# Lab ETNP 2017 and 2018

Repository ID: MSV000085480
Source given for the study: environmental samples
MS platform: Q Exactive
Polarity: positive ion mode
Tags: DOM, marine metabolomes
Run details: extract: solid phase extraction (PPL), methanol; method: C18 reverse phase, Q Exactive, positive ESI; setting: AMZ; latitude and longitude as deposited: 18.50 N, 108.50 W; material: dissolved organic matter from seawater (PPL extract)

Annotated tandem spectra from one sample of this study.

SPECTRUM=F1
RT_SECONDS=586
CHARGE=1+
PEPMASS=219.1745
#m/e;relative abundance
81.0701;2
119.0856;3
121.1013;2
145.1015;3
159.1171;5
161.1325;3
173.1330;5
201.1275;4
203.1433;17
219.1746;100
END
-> Ion formula C15H23O+; adduct and structure open. Confidence 1.00.
Peak formulas, by exact mass: m/z 219.1746 C15H23O+ precursor; m/z 203.1433 C14H19O+ (CH4 lost); m/z 173.1330 C13H17+ (C2H6O lost); m/z 161.1325 C12H17+ (C3H6O lost); m/z 159.1171 C12H15+ (C3H8O lost); m/z 145.1015 C11H13+ (C4H10O lost); m/z 121.1013 C9H13+ (C6H10O lost); m/z 119.0856 C9H11+; m/z 81.0701 C6H9+

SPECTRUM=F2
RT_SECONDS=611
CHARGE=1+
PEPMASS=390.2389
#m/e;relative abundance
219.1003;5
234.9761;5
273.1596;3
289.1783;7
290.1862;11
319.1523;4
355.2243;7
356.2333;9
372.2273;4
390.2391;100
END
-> Best ion formula, uncertain: C21H32N3O4+. Confidence 0.59.
Peak formulas, by exact mass: m/z 390.2391 C21H32N3O4+ precursor; m/z 372.2273 C21H30N3O3+ (H2O lost); m/z 319.1523 C16H21N3O4+•; m/z 290.1862 C16H24N3O2+; m/z 289.1783 C16H23N3O2+•; m/z 273.1596 C16H21N2O2+; m/z 219.1003 C11H13N3O2+•

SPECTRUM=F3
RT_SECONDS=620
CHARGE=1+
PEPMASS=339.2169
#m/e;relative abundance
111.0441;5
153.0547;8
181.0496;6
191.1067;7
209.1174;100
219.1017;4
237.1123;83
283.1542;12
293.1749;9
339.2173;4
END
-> Ion formula C19H31O5+; adduct and structure open. Class: Carboxylic acids and derivatives. Confidence 0.98.
Peak formulas, by exact mass: m/z 339.2173 C19H31O5+ precursor; m/z 293.1749 C17H25O4+ (C2H6O lost); m/z 283.1542 C15H23O5+ (C4H8 lost); m/z 237.1123 C13H17O4+; m/z 209.1174 C12H17O3+; m/z 191.1067 C12H15O2+; m/z 181.0496 C9H9O4+; m/z 153.0547 C8H9O3+; m/z 111.0441 C6H7O2+

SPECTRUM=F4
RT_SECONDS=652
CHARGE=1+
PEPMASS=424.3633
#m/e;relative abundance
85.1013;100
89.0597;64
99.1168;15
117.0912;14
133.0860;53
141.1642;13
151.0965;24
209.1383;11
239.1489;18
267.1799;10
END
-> Likely formula C22H46O6 ([M+NH4]+, ion C22H50NO6+). Confidence 0.98.
Peak formulas, by exact mass: m/z 267.1799 C12H27O6+; m/z 239.1489 C10H23O6+; m/z 209.1383 C9H21O5+; m/z 151.0965 C6H15O4+; m/z 141.1642 C10H21+; m/z 117.0912 C6H13O2+; m/z 99.1168 C7H15+; m/z 85.1013 C6H13+
Candidates for C22H46O6 [M+NH4]+, with the chance of each: CCCCCCCCCCOCC(C)OCC(C)OCCOCCOCCO (in silico) 17%; none of these 83%

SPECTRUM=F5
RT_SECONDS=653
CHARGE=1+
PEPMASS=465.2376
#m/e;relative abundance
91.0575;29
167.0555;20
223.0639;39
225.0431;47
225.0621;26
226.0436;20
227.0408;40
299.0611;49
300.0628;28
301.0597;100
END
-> Unassigned.

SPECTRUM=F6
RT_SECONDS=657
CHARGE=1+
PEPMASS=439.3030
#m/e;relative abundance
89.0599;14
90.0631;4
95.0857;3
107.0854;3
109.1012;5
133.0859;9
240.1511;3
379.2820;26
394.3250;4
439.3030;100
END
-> Likely formula C23H44O6 ([M+Na]+, ion C23H44NaO6+). Confidence 0.95.
Peak formulas, by exact mass: m/z 439.3030 C23H44NaO6+ precursor; m/z 379.2820 C21H40NaO4+ (C2H4O2 lost); m/z 109.1012 C8H13+; m/z 107.0854 C8H11+; m/z 95.0857 C7H11+

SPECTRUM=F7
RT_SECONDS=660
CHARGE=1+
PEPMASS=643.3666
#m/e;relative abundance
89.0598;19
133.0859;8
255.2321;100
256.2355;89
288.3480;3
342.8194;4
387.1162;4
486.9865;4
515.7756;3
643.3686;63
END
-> Likely formula C31H56O12 ([M+Na]+, ion C31H56NaO12+). This ion alone may not settle the call. Confidence 0.90.
Peak formulas, by exact mass: m/z 643.3686 C31H56NaO12+ precursor; m/z 255.2321 C16H31O2+; m/z 133.0859 C6H13O3+; m/z 89.0598 C4H9O2+

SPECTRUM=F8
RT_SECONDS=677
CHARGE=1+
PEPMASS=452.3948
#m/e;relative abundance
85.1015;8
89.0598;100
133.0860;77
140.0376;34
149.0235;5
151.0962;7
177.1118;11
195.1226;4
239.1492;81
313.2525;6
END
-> Likely formula C24H50O6 ([M+NH4]+, ion C24H54NO6+). Class: Organooxygen compounds. Confidence 0.96.
Peak formulas, by exact mass: m/z 239.1492 C10H23O6+; m/z 195.1226 C8H19O5+; m/z 151.0962 C6H15O4+; m/z 85.1015 C6H13+
Candidates for C24H50O6 [M+NH4]+, with the chance of each: CCCCCCCCCCCCCCOCCOCCOCCOCCOCCO 46%; none of these 54%
